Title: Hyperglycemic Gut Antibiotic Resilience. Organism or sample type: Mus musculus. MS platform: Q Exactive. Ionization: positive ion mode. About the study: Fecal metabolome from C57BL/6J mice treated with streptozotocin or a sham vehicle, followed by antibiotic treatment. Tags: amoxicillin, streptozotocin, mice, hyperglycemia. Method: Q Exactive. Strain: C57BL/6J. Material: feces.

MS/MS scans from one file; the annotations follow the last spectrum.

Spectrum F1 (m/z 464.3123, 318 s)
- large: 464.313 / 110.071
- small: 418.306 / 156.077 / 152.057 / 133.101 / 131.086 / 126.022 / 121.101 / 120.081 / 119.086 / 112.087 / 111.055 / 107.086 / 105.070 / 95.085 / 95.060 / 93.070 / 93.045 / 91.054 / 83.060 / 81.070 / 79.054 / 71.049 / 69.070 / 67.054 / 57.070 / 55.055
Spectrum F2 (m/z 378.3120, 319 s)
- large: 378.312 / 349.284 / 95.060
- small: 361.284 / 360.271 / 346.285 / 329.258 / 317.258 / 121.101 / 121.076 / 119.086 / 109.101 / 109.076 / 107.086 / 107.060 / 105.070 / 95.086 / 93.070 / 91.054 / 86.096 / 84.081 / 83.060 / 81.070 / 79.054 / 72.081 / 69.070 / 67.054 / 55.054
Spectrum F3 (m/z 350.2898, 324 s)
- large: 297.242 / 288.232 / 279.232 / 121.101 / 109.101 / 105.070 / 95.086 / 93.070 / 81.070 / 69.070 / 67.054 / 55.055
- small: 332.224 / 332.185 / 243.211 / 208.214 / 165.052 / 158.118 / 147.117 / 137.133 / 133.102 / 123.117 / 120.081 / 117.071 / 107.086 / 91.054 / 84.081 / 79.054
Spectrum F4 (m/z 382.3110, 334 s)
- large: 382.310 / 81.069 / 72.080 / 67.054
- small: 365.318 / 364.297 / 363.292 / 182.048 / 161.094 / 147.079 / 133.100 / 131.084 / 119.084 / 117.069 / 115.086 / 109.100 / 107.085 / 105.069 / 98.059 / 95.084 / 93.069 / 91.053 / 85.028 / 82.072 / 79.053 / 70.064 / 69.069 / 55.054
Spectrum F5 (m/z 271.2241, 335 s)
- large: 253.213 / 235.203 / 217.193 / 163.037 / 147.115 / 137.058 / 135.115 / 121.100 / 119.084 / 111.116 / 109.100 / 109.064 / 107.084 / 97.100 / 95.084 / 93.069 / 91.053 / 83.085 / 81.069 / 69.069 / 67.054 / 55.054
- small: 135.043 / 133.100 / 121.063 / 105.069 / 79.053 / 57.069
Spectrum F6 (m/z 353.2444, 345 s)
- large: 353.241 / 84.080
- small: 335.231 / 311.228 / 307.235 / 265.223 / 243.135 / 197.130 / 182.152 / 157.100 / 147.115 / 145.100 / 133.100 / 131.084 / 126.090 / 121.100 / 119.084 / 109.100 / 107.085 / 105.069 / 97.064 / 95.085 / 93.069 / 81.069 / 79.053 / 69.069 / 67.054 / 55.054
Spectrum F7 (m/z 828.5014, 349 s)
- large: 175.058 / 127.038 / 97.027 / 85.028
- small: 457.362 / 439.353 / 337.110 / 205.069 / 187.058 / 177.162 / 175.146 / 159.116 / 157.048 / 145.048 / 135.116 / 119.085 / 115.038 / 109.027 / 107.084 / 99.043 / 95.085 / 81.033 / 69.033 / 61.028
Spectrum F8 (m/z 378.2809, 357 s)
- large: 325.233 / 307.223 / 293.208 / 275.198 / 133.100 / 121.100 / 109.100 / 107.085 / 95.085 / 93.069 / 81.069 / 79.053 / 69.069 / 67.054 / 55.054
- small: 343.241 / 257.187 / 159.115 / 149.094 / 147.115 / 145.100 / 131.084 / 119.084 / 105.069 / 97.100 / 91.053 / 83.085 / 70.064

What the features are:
F1 (464.3123): Composition C25H42N3O5+; not identified further. Likely class: Carboxylic acids and derivatives.
Peak formulas, by exact mass: 464.313 = precursor | 418.306 = C24H40N3O3+ (loss of CH2O2) | 156.077 = C6H10N3O2+ | 152.057 = C4H10NO5+ | 119.086 = C9H11+ | 110.071 = C5H8N3+ | 105.070 = C8H9+ | 95.085 = C7H11+ | 95.060 = C5H7N2+ | 93.070 = C7H9+ | 93.045 = C5H5N2+ | 91.054 = C7H7+ | 83.060 = C4H7N2+ | 81.070 = C6H9+ | 79.054 = C6H7+ | 67.054 = C5H7+ | 55.055 = C4H7+
F2 (378.3120): Composition C22H40N3O2+; not identified further.
Peak formulas, by exact mass: 378.312 = precursor | 361.284 = C22H37N2O2+ (loss of NH3) | 349.284 = C21H37N2O2+ (loss of CH3N) | 346.285 = C21H36N3O+ (loss of CH4O) | 329.258 = C21H33N2O+ (loss of CH7NO) | 317.258 = C20H33N2O+ (loss of C2H7NO) | 121.101 = C9H13+ | 121.076 = C7H9N2+ | 119.086 = C9H11+ | 109.101 = C8H13+ | 109.076 = C6H9N2+ | 107.086 = C8H11+ | 107.060 = C6H7N2+ | 105.070 = C8H9+ | 95.086 = C7H11+ | 95.060 = C5H7N2+ | 93.070 = C7H9+ | 91.054 = C7H7+ | 86.096 = C5H12N+ | 84.081 = C5H10N+ | 83.060 = C4H7N2+ | 81.070 = C6H9+ | 79.054 = C6H7+ | 72.081 = C4H10N+ | 69.070 = C5H9+ | 67.054 = C5H7+ | 55.054 = C4H7+
F3 (350.2898): Likely formula C18H36O5 ([M+NH4]+, ion C18H40NO5+). Likely class: Fatty Acyls.
Peak formulas, by exact mass: 297.242 = C18H33O3+ (loss of 2 H2O + NH3) | 279.232 = C18H31O2+ (loss of H9NO3) | 158.118 = C8H16NO2+ | 147.117 = C11H15+ | 137.133 = C10H17+ | 133.102 = C10H13+ | 123.117 = C9H15+ | 121.101 = C9H13+ | 117.071 = C9H9+ | 109.101 = C8H13+ | 107.086 = C8H11+ | 105.070 = C8H9+ | 95.086 = C7H11+ | 93.070 = C7H9+ | 91.054 = C7H7+ | 81.070 = C6H9+ | 79.054 = C6H7+ | 69.070 = C5H9+ | 67.054 = C5H7+ | 55.055 = C4H7+
Chance of each structure for C18H36O5 [M+NH4]+: Isophloionolic acid, O=C(O)CCCCCCCC(O)C(O)CCCCCCCCO, p=0.19 | something else, p=0.81
F4 (382.3110): The ion is best explained as C26H40NO+.
Peak formulas, by exact mass: 382.310 = precursor | 364.297 = C26H38N+ (loss of H2O) | 161.094 = C11H13O+ | 147.079 = C10H11O+ | 133.100 = C10H13+ | 131.084 = C10H11+ | 119.084 = C9H11+ | 117.069 = C9H9+ | 109.100 = C8H13+ | 107.085 = C8H11+ | 105.069 = C8H9+ | 98.059 = C5H8NO+ | 95.084 = C7H11+ | 93.069 = C7H9+ | 91.053 = C7H7+ | 81.069 = C6H9+ | 79.053 = C6H7+ | 72.080 = C4H10N+ | 70.064 = C4H8N+ | 69.069 = C5H9+ | 67.054 = C5H7+ | 55.054 = C4H7+
F5 (271.2241): Composition C16H31O3+; not identified further.
Peak formulas, by exact mass: 253.213 = C16H29O2+ (loss of H2O) | 217.193 = C16H25+ (loss of 3 H2O) | 147.115 = C11H15+ | 135.115 = C10H15+ | 133.100 = C10H13+ | 121.100 = C9H13+ | 121.063 = C8H9O+ | 119.084 = C9H11+ | 111.116 = C8H15+ | 109.100 = C8H13+ | 109.064 = C7H9O+ | 107.084 = C8H11+ | 105.069 = C8H9+ | 97.100 = C7H13+ | 95.084 = C7H11+ | 93.069 = C7H9+ | 91.053 = C7H7+ | 83.085 = C6H11+ | 81.069 = C6H9+ | 79.053 = C6H7+ | 69.069 = C5H9+ | 67.054 = C5H7+ | 57.069 = C4H9+ | 55.054 = C4H7+
F6 (353.2444): Ion formula probably C19H33N2O4+.
Peak formulas, by exact mass: 353.241 = precursor | 335.231 = C19H31N2O3+ (loss of H2O) | 307.235 = C18H31N2O2+ (loss of CH2O2) | 182.152 = C11H20NO+ | 126.090 = C7H12NO+ | 107.085 = C8H11+ | 105.069 = C8H9+ | 95.085 = C7H11+ | 93.069 = C7H9+ | 84.080 = C5H10N+ | 81.069 = C6H9+ | 69.069 = C5H9+ | 67.054 = C5H7+
F7 (828.5014): Likely formula C43H70O14 ([M+NH4]+, ion C43H74NO14+).
Peak formulas, by exact mass: 439.353 = C30H47O2+ | 205.069 = C8H13O6+ | 175.058 = C7H11O5+ | 157.048 = C7H9O4+ | 145.048 = C6H9O4+ | 127.038 = C6H7O3+ | 119.085 = C9H11+ | 115.038 = C5H7O3+ | 109.027 = C6H5O2+ | 97.027 = C5H5O2+ | 85.028 = C4H5O2+ | 81.033 = C5H5O+ | 69.033 = C4H5O+
F8 (378.2809): Likely formula C19H36O6 ([M+NH4]+, ion C19H40NO6+). Likely class: Fatty Acyls.
Peak formulas, by exact mass: 307.223 = C19H31O3+ (loss of H9NO3) | 293.208 = C18H29O3+ (loss of CH11NO3) | 275.198 = C18H27O2+ | 149.094 = C10H13O+ | 147.115 = C11H15+ | 145.100 = C11H13+ | 133.100 = C10H13+ | 131.084 = C10H11+ | 121.100 = C9H13+ | 119.084 = C9H11+ | 109.100 = C8H13+ | 107.085 = C8H11+ | 105.069 = C8H9+ | 97.100 = C7H13+ | 95.085 = C7H11+ | 93.069 = C7H9+ | 91.053 = C7H7+ | 83.085 = C6H11+ | 81.069 = C6H9+ | 79.053 = C6H7+ | 69.069 = C5H9+ | 67.054 = C5H7+ | 55.054 = C4H7+
